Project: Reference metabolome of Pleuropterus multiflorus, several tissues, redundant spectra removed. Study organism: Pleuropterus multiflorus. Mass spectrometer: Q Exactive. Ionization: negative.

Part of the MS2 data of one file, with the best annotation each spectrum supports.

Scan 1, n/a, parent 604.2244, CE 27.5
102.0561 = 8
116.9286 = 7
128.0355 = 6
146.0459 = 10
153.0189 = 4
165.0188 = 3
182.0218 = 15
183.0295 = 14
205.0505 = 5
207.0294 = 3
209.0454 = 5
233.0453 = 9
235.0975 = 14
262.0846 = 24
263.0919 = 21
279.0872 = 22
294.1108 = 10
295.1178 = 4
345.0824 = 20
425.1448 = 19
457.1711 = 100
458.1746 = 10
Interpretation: Level 4: C26H38NO15-.
Peak formulas, by exact mass: 102.0561 = C4H8NO2-; 128.0355 = C5H6NO3-; 146.0459 = C5H8NO4-; 153.0189 = C7H5O4-; 182.0218 = C8H6O5-•; 183.0295 = C8H7O5-; 205.0505 = C11H9O4-; 209.0454 = C10H9O5-; 233.0453 = C12H9O5-; 235.0975 = C13H15O4-; 262.0846 = C14H14O5-•; 263.0919 = C14H15O5-; 279.0872 = C14H15O6-; 294.1108 = C15H18O6-•; 345.0824 = C14H17O10-; 425.1448 = C20H25O10-; 457.1711 = C21H29O11-

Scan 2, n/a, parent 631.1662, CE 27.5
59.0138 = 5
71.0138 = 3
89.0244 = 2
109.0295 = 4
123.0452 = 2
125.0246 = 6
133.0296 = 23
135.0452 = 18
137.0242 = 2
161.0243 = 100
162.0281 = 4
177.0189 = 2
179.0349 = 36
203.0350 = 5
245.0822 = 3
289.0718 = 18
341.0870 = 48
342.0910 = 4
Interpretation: Ion C30H31O15-, likely [M-H]- of C30H32O15; structure open.
Peak formulas, by exact mass: 59.0138 = C2H3O2-; 109.0295 = C6H5O2-; 125.0246 = C6H5O3-; 133.0296 = C8H5O2-; 135.0452 = C8H7O2-; 161.0243 = C9H5O3-; 179.0349 = C9H7O4-; 203.0350 = C11H7O4-; 289.0718 = C15H13O6-; 341.0870 = C15H17O9-

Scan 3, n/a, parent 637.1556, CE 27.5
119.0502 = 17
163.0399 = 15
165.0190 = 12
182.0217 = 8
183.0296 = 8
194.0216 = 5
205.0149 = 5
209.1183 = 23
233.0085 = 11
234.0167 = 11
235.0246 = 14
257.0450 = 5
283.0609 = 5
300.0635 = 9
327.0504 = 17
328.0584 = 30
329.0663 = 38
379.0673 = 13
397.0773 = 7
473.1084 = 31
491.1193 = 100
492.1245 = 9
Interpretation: Ion C32H29O14-, likely [M-H]- of C32H30O14; structure open.
Peak formulas, by exact mass: 119.0502 = C8H7O-; 163.0399 = C9H7O3-; 165.0190 = C8H5O4-; 183.0296 = C8H7O5-; 209.1183 = C12H17O3-; 234.0167 = C11H6O6-•; 235.0246 = C11H7O6-; 257.0450 = C14H9O5-; 283.0609 = C16H11O5-; 327.0504 = C17H11O7-; 328.0584 = C17H12O7-•; 329.0663 = C17H13O7-; 379.0673 = C17H15O10-; 397.0773 = C17H17O11-; 473.1084 = C23H21O11-; 491.1193 = C23H23O12-

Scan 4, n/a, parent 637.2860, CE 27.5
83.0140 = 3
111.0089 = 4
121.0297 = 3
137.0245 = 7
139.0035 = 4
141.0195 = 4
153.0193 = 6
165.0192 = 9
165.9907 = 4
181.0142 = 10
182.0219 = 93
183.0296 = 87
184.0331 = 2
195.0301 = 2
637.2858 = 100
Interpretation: Ion C32H45O13-, likely [M-H]- of C32H46O13; structure open.
Peak formulas, by exact mass: 137.0245 = C7H5O3-; 141.0195 = C6H5O4-; 153.0193 = C7H5O4-; 165.0192 = C8H5O4-; 181.0142 = C8H5O5-; 182.0219 = C8H6O5-•; 183.0296 = C8H7O5-; 637.2858 = C32H45O13- (precursor)

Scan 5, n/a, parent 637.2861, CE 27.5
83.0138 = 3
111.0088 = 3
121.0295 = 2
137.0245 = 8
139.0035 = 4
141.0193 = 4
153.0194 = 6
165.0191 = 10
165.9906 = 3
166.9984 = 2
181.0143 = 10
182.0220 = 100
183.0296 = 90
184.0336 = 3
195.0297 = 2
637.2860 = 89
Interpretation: Ion C32H45O13-, likely [M-H]- of C32H46O13; structure open.
Peak formulas, by exact mass: 137.0245 = C7H5O3-; 141.0193 = C6H5O4-; 153.0194 = C7H5O4-; 165.0191 = C8H5O4-; 181.0143 = C8H5O5-; 182.0220 = C8H6O5-•; 183.0296 = C8H7O5-; 637.2860 = C32H45O13- (precursor)

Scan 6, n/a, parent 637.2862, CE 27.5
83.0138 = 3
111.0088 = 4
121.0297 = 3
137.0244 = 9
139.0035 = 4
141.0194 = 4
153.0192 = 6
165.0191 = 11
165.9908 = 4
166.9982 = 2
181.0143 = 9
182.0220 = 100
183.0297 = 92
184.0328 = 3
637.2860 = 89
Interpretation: Ion C32H45O13-, likely [M-H]- of C32H46O13; structure open.
Peak formulas, by exact mass: 137.0244 = C7H5O3-; 141.0194 = C6H5O4-; 153.0192 = C7H5O4-; 165.0191 = C8H5O4-; 181.0143 = C8H5O5-; 182.0220 = C8H6O5-•; 183.0297 = C8H7O5-; 637.2860 = C32H45O13- (precursor)

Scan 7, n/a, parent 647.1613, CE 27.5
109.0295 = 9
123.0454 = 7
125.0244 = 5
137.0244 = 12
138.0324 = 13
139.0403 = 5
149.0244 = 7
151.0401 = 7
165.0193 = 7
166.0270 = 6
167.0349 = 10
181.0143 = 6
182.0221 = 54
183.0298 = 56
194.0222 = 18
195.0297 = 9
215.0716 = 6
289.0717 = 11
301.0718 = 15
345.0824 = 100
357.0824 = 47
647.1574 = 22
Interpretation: Ion C30H31O16-, likely [M-H]- of C30H32O16; structure open.
Peak formulas, by exact mass: 109.0295 = C6H5O2-; 123.0454 = C7H7O2-; 125.0244 = C6H5O3-; 137.0244 = C7H5O3-; 138.0324 = C7H6O3-•; 139.0403 = C7H7O3-; 149.0244 = C8H5O3-; 151.0401 = C8H7O3-; 165.0193 = C8H5O4-; 167.0349 = C8H7O4-; 181.0143 = C8H5O5-; 182.0221 = C8H6O5-•; 183.0298 = C8H7O5-; 194.0222 = C9H6O5-•; 195.0297 = C9H7O5-; 215.0716 = C13H11O3-; 289.0717 = C15H13O6-; 301.0718 = C16H13O6-; 345.0824 = C14H17O10-; 357.0824 = C15H17O10-; 647.1574 = C30H31O16- (precursor)

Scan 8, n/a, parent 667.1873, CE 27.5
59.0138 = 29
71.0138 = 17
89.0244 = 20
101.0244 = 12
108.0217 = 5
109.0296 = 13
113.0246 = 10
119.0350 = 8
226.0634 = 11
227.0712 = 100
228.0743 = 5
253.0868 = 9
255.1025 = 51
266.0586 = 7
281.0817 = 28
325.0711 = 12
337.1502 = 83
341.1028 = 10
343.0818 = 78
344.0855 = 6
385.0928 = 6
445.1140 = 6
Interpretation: Ion C30H35O17-, likely [M-H]- of C30H36O17; structure open.
Peak formulas, by exact mass: 59.0138 = C2H3O2-; 71.0138 = C3H3O2-; 89.0244 = C3H5O3-; 101.0244 = C4H5O3-; 109.0296 = C6H5O2-; 113.0246 = C5H5O3-; 119.0350 = C4H7O4-; 226.0634 = C14H10O3-•; 227.0712 = C14H11O3-; 253.0868 = C16H13O3-; 255.1025 = C16H15O3-; 281.0817 = C17H13O4-; 325.0711 = C18H13O6-; 337.1502 = C14H25O9-; 341.1028 = C19H17O6-; 343.0818 = C18H15O7-; 385.0928 = C20H17O8-; 445.1140 = C22H21O10-

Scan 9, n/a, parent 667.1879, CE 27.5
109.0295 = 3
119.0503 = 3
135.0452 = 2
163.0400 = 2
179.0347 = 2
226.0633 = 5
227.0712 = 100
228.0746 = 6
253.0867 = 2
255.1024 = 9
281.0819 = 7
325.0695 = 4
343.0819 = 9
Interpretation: Ion C30H35O17-, likely [M-H]- of C30H36O17; structure open.
Peak formulas, by exact mass: 227.0712 = C14H11O3-; 255.1024 = C16H15O3-; 281.0819 = C17H13O4-; 343.0819 = C18H15O7-

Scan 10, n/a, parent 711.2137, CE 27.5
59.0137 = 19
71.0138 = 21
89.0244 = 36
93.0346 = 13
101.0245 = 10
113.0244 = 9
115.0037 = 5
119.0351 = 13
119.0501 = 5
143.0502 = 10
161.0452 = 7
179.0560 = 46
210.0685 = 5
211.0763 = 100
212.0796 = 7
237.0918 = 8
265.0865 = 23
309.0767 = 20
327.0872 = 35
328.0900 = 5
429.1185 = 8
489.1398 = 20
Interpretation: The ion is C32H39O18-.
Peak formulas, by exact mass: 59.0137 = C2H3O2-; 71.0138 = C3H3O2-; 89.0244 = C3H5O3-; 93.0346 = C6H5O-; 101.0245 = C4H5O3-; 113.0244 = C5H5O3-; 115.0037 = C4H3O4-; 119.0351 = C4H7O4-; 119.0501 = C8H7O-; 143.0502 = C10H7O-; 161.0452 = C6H9O5-; 179.0560 = C6H11O6-; 211.0763 = C14H11O2-; 237.0918 = C16H13O2-; 265.0865 = C17H13O3-; 309.0767 = C18H13O5-; 327.0872 = C18H15O6-; 429.1185 = C22H21O9-; 489.1398 = C24H25O11-

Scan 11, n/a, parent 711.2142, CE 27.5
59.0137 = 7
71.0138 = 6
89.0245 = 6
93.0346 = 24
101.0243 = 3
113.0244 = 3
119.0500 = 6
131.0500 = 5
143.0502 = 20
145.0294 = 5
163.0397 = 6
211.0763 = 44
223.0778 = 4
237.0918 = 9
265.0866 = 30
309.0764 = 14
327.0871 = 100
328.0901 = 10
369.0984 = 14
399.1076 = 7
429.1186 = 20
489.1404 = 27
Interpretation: The ion is C32H39O18-.
Peak formulas, by exact mass: 59.0137 = C2H3O2-; 71.0138 = C3H3O2-; 89.0245 = C3H5O3-; 93.0346 = C6H5O-; 119.0500 = C8H7O-; 131.0500 = C9H7O-; 143.0502 = C10H7O-; 145.0294 = C9H5O2-; 163.0397 = C9H7O3-; 211.0763 = C14H11O2-; 237.0918 = C16H13O2-; 265.0866 = C17H13O3-; 309.0764 = C18H13O5-; 327.0871 = C18H15O6-; 369.0984 = C20H17O7-; 399.1076 = C21H19O8-; 429.1186 = C22H21O9-; 489.1404 = C24H25O11-

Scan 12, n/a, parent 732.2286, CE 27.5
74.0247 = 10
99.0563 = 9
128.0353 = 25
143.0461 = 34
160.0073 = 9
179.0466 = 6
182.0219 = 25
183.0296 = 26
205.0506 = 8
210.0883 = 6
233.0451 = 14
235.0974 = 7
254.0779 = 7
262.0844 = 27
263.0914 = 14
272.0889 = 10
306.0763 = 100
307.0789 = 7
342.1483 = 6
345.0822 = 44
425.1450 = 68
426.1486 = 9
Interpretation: The ion is C30H42N3O16S-. Class: Carboxylic acids and derivatives.
Peak formulas, by exact mass: 74.0247 = C2H4NO2-; 99.0563 = C4H7N2O-; 128.0353 = C5H6NO3-; 143.0461 = C5H7N2O3-; 160.0073 = C5H6NO3S-; 179.0466 = C8H7N2O3-; 182.0219 = C6H4N3O4-; 183.0296 = C8H7O5-; 205.0506 = C11H9O4-; 210.0883 = C9H12N3O3-; 235.0974 = C13H15O4-; 262.0844 = C12H12N3O4-; 272.0889 = C10H14N3O6-; 306.0763 = C10H16N3O6S-

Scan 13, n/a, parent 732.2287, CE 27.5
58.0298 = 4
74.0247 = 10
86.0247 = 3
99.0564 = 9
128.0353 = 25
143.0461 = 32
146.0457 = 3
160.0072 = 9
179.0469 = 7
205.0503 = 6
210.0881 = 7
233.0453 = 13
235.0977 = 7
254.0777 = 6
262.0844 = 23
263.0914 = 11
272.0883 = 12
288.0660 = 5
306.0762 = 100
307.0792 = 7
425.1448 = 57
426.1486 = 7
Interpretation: The ion is C30H42N3O16S-.
Peak formulas, by exact mass: 58.0298 = C2H4NO-; 74.0247 = C2H4NO2-; 99.0564 = C4H7N2O-; 128.0353 = C5H6NO3-; 143.0461 = C5H7N2O3-; 160.0072 = C5H6NO3S-; 179.0469 = C8H7N2O3-; 205.0503 = C11H9O4-; 210.0881 = C9H12N3O3-; 235.0977 = C13H15O4-; 262.0844 = C12H12N3O4-; 306.0762 = C10H16N3O6S-

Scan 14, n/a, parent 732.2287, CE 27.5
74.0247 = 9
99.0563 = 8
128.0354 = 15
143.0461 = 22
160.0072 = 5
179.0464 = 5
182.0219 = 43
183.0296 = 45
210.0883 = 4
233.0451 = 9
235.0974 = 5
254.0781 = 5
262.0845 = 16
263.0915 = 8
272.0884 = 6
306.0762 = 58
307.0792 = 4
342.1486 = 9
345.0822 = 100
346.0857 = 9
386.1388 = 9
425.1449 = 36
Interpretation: The ion is C30H42N3O16S-.
Peak formulas, by exact mass: 74.0247 = C2H4NO2-; 99.0563 = C4H7N2O-; 128.0354 = C5H6NO3-; 143.0461 = C5H7N2O3-; 160.0072 = C5H6NO3S-; 179.0464 = C8H7N2O3-; 182.0219 = C6H4N3O4-; 183.0296 = C8H7O5-; 210.0883 = C9H12N3O3-; 235.0974 = C13H15O4-; 254.0781 = C10H12N3O5-; 262.0845 = C12H12N3O4-; 306.0762 = C10H16N3O6S-; 342.1486 = C15H24N3O4S-; 386.1388 = C16H24N3O6S-

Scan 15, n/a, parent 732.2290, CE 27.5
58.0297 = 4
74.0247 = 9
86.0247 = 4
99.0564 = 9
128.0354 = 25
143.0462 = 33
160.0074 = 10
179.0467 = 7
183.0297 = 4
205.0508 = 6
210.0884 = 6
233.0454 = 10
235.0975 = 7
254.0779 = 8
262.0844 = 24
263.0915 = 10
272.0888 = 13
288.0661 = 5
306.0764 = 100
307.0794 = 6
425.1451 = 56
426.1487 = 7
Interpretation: The ion is C30H42N3O16S-.
Peak formulas, by exact mass: 58.0297 = C2H4NO-; 74.0247 = C2H4NO2-; 99.0564 = C4H7N2O-; 128.0354 = C5H6NO3-; 143.0462 = C5H7N2O3-; 160.0074 = C5H6NO3S-; 179.0467 = C8H7N2O3-; 205.0508 = C11H9O4-; 210.0884 = C9H12N3O3-; 235.0975 = C13H15O4-; 262.0844 = C12H12N3O4-; 272.0888 = C10H14N3O6-; 306.0764 = C10H16N3O6S-

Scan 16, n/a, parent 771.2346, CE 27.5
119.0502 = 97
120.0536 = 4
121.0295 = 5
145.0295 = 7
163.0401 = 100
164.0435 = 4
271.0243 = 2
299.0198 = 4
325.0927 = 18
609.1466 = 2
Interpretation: The ion is C34H43O20-.
Peak formulas, by exact mass: 119.0502 = C8H7O-; 121.0295 = C7H5O2-; 145.0295 = C9H5O2-; 163.0401 = C9H7O3-; 325.0927 = C15H17O8-

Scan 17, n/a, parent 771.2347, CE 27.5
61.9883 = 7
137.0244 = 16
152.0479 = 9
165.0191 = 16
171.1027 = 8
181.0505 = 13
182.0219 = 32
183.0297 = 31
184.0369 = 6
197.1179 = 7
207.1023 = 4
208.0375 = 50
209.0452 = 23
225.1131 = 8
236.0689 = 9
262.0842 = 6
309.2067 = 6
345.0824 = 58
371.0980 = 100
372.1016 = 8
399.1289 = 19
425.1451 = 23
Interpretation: The ion is C34H43O20-.
Peak formulas, by exact mass: 137.0244 = C7H5O3-; 165.0191 = C8H5O4-; 171.1027 = C9H15O3-; 181.0505 = C9H9O4-; 182.0219 = C8H6O5-•; 183.0297 = C8H7O5-; 197.1179 = C11H17O3-; 207.1023 = C12H15O3-; 208.0375 = C10H8O5-•; 209.0452 = C10H9O5-; 225.1131 = C12H17O4-; 309.2067 = C18H29O4-; 345.0824 = C14H17O10-; 371.0980 = C16H19O10-; 399.1289 = C18H23O10-; 425.1451 = C20H25O10-

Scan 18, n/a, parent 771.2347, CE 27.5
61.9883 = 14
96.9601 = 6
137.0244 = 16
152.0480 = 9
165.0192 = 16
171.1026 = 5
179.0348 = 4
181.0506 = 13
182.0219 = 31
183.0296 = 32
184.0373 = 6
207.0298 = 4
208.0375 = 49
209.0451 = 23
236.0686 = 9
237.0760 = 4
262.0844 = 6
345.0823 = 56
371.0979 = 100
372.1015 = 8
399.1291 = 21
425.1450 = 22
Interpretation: The ion is C34H43O20-.
Peak formulas, by exact mass: 137.0244 = C7H5O3-; 165.0192 = C8H5O4-; 171.1026 = C9H15O3-; 179.0348 = C9H7O4-; 181.0506 = C9H9O4-; 182.0219 = C8H6O5-•; 183.0296 = C8H7O5-; 207.0298 = C10H7O5-; 208.0375 = C10H8O5-•; 209.0451 = C10H9O5-; 345.0823 = C14H17O10-; 371.0979 = C16H19O10-; 399.1291 = C18H23O10-; 425.1450 = C20H25O10-

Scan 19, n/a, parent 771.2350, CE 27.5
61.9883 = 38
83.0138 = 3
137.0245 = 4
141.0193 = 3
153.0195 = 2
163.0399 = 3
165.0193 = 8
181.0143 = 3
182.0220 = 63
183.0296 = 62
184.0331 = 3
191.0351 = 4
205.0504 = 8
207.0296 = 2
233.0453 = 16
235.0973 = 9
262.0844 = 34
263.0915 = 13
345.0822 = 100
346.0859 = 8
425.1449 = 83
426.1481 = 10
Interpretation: The ion is C34H43O20-.
Peak formulas, by exact mass: 165.0193 = C8H5O4-; 182.0220 = C8H6O5-•; 183.0296 = C8H7O5-; 205.0504 = C11H9O4-; 233.0453 = C12H9O5-; 235.0973 = C13H15O4-; 262.0844 = C14H14O5-•; 345.0822 = C14H17O10-; 425.1449 = C20H25O10-

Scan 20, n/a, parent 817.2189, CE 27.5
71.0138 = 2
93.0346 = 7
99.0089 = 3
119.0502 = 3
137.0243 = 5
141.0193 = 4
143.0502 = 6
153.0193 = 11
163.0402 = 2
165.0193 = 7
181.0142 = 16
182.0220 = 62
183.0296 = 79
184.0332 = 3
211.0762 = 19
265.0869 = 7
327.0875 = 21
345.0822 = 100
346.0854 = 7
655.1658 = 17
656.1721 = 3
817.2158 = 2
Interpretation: Ion C38H41O20-, likely [M-H]- of C38H42O20; structure open.
Peak formulas, by exact mass: 93.0346 = C6H5O-; 137.0243 = C7H5O3-; 143.0502 = C10H7O-; 153.0193 = C7H5O4-; 165.0193 = C8H5O4-; 181.0142 = C8H5O5-; 182.0220 = C8H6O5-•; 183.0296 = C8H7O5-; 211.0762 = C14H11O2-; 265.0869 = C17H13O3-; 327.0875 = C18H15O6-; 345.0822 = C14H17O10-; 655.1658 = C32H31O15-; 817.2158 = C38H41O20- (precursor)
